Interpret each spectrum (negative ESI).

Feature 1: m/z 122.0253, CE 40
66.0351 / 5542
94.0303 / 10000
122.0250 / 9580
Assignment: Likely formula C6H5NO2 ([M-H]-, ion C6H4NO2-). Retention 615 s.
Candidates for C6H5NO2 [M-H]-, with the chance of each: 1H-pyrrole-2,5-dicarbaldehyde, O=Cc1ccc(C=O)[nH]1, p=8%; 1H-pyrrole-2,4-dicarbaldehyde, O=Cc1c[nH]c(C=O)c1, p=5%; none of these, p=87%
Annotated peaks: 122.0250 C6H4NO2- (precursor); 94.0303 C5H4NO-; 66.0351 C4H4N-

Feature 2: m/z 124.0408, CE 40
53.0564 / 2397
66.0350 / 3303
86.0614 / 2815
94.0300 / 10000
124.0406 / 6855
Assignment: Likely formula C6H7NO2 ([M-H]-, ion C6H6NO2-). Retention 473 s.
Candidates for C6H7NO2 [M-H]-, with the chance of each: 5-(hydroxymethyl)-1H-pyrrole-2-carbaldehyde, O=Cc1ccc(CO)[nH]1, p=12%; 3-Hydroxypyridine-2-methanol, OCc1ncccc1O, p=4%; none of these, p=84%
Annotated peaks: 124.0406 C6H6NO2- (precursor); 94.0300 C5H4NO-; 66.0350 C4H4N-

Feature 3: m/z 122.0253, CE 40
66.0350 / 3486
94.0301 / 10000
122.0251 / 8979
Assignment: Likely formula C6H5NO2 ([M-H]-, ion C6H4NO2-). Retention 530 s.
Candidates for C6H5NO2 [M-H]-, with the chance of each: 1H-pyrrole-2,5-dicarbaldehyde, O=Cc1ccc(C=O)[nH]1, p=8%; 1H-pyrrole-2,4-dicarbaldehyde, O=Cc1c[nH]c(C=O)c1, p=5%; none of these, p=87%
Annotated peaks: 122.0251 C6H4NO2- (precursor); 94.0301 C5H4NO-; 66.0350 C4H4N-

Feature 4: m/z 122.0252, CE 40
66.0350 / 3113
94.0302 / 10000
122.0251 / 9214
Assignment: Likely formula C6H5NO2 ([M-H]-, ion C6H4NO2-). Retention 551 s.
Candidates for C6H5NO2 [M-H]-, with the chance of each: 1H-pyrrole-2,5-dicarbaldehyde, O=Cc1ccc(C=O)[nH]1, p=8%; 1H-pyrrole-2,4-dicarbaldehyde, O=Cc1c[nH]c(C=O)c1, p=5%; none of these, p=87%
Annotated peaks: 122.0251 C6H4NO2- (precursor); 94.0302 C5H4NO-; 66.0350 C4H4N-

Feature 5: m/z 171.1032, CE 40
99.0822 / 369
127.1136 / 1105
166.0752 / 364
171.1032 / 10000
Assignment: Ion formula C9H15O3-; adduct and structure open. Retention 533 s.
Annotated peaks: 171.1032 C9H15O3- (precursor); 127.1136 C8H15O-; 99.0822 C6H11O-

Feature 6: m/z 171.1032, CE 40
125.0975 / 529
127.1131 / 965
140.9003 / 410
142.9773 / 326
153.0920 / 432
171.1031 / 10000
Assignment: Ion formula C9H15O3-; adduct and structure open. Retention 513 s.
Annotated peaks: 171.1031 C9H15O3- (precursor); 153.0920 C9H13O2-; 127.1131 C8H15O-; 125.0975 C8H13O-

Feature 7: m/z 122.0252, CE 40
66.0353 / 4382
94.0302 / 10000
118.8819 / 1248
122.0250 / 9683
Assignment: Likely formula C6H5NO2 ([M-H]-, ion C6H4NO2-). Retention 636 s.
Candidates for C6H5NO2 [M-H]-, with the chance of each: 1-ethenylpyrrole-2,3-dione, C=CN1C=CC(=O)C1=O, p=7%; 5-hydroxypyridine-2-carbaldehyde, O=Cc1ccc(O)cn1, p=3%; none of these, p=90%
Annotated peaks: 122.0250 C6H4NO2- (precursor); 94.0302 C5H4NO-; 66.0353 C4H4N-

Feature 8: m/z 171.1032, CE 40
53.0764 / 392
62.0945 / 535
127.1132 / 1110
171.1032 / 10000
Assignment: Ion formula C9H15O3-; adduct and structure open. Retention 564 s.
Annotated peaks: 171.1032 C9H15O3- (precursor); 127.1132 C8H15O-

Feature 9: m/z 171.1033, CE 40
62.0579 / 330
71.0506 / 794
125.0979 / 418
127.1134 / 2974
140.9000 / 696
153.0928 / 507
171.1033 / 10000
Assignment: Ion formula C9H15O3-; adduct and structure open. Retention 584 s.
Annotated peaks: 171.1033 C9H15O3- (precursor); 153.0928 C9H13O2-; 127.1134 C8H15O-; 125.0979 C8H13O-; 71.0506 C4H7O-

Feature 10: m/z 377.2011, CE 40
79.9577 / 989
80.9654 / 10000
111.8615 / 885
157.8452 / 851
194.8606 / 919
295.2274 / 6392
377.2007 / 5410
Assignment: Ion formula C18H33O6S-; adduct and structure open. Retention 710 s.
Annotated peaks: 377.2007 C18H33O6S- (precursor); 80.9654 HO3S-

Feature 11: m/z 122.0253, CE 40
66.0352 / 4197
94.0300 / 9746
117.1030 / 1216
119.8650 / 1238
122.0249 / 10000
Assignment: Likely formula C6H5NO2 ([M-H]-, ion C6H4NO2-). Retention 688 s.
Candidates for C6H5NO2 [M-H]-, with the chance of each: 1-ethenylpyrrole-2,3-dione, C=CN1C=CC(=O)C1=O, p=7%; 3-Hydroxyisonicotinaldehyde, O=Cc1ccncc1O, p=3%; none of these, p=90%
Annotated peaks: 122.0249 C6H4NO2- (precursor); 94.0300 C5H4NO-; 66.0352 C4H4N-

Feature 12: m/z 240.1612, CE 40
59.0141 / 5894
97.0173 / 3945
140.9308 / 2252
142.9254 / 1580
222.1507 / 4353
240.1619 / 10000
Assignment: Ion formula C13H22NO3-; adduct and structure open. Retention 686 s.
Annotated peaks: 240.1619 C13H22NO3- (precursor); 222.1507 C13H20NO2-; 97.0173 C4H3NO2-•; 59.0141 C2H3O2-

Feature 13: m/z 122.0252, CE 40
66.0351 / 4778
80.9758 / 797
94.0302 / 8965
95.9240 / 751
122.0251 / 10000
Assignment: Likely formula C6H5NO2 ([M-H]-, ion C6H4NO2-). Retention 519 s.
Annotated peaks: 122.0251 C6H4NO2- (precursor); 94.0302 C5H4NO-; 66.0351 C4H4N-

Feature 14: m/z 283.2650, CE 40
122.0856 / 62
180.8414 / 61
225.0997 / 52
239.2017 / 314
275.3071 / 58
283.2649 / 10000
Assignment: Ion formula C18H35O2-; adduct and structure open. May be an in-source fragment. Retention 790 s.
Annotated peaks: 283.2649 C18H35O2- (precursor); 239.2017 C15H27O2-

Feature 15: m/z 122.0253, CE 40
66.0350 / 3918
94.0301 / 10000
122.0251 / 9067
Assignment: Likely formula C6H5NO2 ([M-H]-, ion C6H4NO2-). Retention 582 s.
Candidates for C6H5NO2 [M-H]-, with the chance of each: 1H-pyrrole-2,5-dicarbaldehyde, O=Cc1ccc(C=O)[nH]1, p=8%; 1H-pyrrole-2,4-dicarbaldehyde, O=Cc1c[nH]c(C=O)c1, p=5%; none of these, p=87%
Annotated peaks: 122.0251 C6H4NO2- (precursor); 94.0301 C5H4NO-; 66.0350 C4H4N-

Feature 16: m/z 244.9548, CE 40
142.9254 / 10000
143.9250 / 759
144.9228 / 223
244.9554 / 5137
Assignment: Level 4: C5H6BrF3N2O | [M-H]-. Retention 749 s.
Annotated peaks: 244.9554 C5H5BrF3N2O- (precursor); 142.9254 C3BrN2-

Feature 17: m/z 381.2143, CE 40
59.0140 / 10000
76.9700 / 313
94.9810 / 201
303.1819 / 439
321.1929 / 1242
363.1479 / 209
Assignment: Level 4: C17H33O9-. Retention 753 s.
Annotated peaks: 321.1929 C15H29O7-; 303.1819 C15H27O6-; 59.0140 C2H3O2-

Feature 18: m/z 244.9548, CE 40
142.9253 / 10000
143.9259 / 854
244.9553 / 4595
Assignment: Formula C5H6BrF3N2O ([M-H]-), rings plus double bonds: 2. No structure assigned. Retention 780 s.
Annotated peaks: 244.9553 C5H5BrF3N2O- (precursor); 142.9253 C3BrN2-

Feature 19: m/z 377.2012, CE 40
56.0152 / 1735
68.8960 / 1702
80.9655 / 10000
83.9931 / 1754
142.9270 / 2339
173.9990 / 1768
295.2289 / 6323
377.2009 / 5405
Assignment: Ion formula C18H33O6S-; adduct and structure open. Retention 699 s.
Annotated peaks: 377.2009 C18H33O6S- (precursor); 295.2289 C18H31O3-; 173.9990 C6H6O4S-•; 80.9655 HO3S-

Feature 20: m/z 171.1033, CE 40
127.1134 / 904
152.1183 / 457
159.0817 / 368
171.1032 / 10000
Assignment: Ion formula C9H15O3-; adduct and structure open. Retention 615 s.
Annotated peaks: 171.1032 C9H15O3- (precursor); 127.1134 C8H15O-

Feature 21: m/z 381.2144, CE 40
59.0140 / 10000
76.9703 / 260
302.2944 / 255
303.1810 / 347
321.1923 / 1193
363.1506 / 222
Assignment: Precursor ion composition C17H33O9-; no structure assigned. Retention 763 s.
Annotated peaks: 321.1923 C15H29O7-; 59.0140 C2H3O2-

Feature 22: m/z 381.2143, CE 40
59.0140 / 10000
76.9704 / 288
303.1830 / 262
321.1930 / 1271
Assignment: Formula only (level 4): ion C17H33O9-; adduct uncertain. Retention 774 s.
Annotated peaks: 321.1930 C15H29O7-; 59.0140 C2H3O2-

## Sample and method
Sample origin: Mus musculus
Acquired on: Thermo Q Exactive HF hybrid Orbitrap
Study design: Metabolomics of the anterior cingulate cortex of two autism mouse models (Shank3b knockout and FMR1 knockout) compared with their wild-type controls. The design has four mice per genotype plus pooled QC runs.
Genotype: Shank3b knockout
Material: anterior cingulate cortex
Run details: sample source: Anterior Cingulate Cortex; treatment: KO
Study: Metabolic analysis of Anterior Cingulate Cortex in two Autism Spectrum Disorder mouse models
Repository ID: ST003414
